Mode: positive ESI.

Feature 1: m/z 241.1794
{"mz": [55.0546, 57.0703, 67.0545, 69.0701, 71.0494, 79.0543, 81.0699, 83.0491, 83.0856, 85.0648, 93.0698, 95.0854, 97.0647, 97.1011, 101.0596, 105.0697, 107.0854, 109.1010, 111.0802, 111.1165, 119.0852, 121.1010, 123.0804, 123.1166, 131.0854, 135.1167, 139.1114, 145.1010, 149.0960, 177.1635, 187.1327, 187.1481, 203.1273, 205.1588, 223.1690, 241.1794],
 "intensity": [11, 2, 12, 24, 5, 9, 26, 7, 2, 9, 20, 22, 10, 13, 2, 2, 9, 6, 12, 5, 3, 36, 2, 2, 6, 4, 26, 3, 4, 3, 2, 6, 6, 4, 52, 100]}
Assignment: Peaks explained: 223.1690 C14H23O2+, 139.1114 C9H15O+, 95.0854 C7H11+, 93.0698 C7H9+, 81.0699 C6H9+, 69.0701 C5H9+. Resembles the [M+H-H2O]+ spectrum of FA 18:1;O2 (m/z 297.2424); the precursor differs by -C4H8. (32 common, 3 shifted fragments) Ion formula C14H25O3+. The scaffold is a hypothesis. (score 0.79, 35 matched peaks). Retention time: 247 s.

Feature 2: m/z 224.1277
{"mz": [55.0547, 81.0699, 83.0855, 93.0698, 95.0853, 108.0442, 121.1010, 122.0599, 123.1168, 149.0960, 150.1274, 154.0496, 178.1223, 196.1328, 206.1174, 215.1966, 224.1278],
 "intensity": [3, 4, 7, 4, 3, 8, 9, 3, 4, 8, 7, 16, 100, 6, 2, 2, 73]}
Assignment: Fragments: 178.1223 C11H16NO+, 154.0496 C7H8NO3+, 150.1274 C10H16N+, 149.0960 C10H13O+, 108.0442 C6H6NO+, 83.0855 C6H11+. The ion is C12H18NO3+. Class: Carboxylic acids and derivatives. Confidence 1.00. Retention time: 248 s.

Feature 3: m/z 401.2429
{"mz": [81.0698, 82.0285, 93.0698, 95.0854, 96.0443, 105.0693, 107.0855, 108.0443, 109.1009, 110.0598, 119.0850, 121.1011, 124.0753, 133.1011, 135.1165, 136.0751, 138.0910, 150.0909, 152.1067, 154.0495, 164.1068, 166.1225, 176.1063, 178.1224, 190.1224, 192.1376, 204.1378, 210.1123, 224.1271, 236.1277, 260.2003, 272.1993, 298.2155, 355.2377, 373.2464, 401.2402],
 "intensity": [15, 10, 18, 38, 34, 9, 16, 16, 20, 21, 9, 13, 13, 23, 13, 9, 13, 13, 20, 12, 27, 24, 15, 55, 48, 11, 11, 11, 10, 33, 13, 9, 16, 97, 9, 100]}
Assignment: Unknown. Retention time: 248 s.

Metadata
Source given for the study: environmental samples
Acquired on: Q Exactive
Method: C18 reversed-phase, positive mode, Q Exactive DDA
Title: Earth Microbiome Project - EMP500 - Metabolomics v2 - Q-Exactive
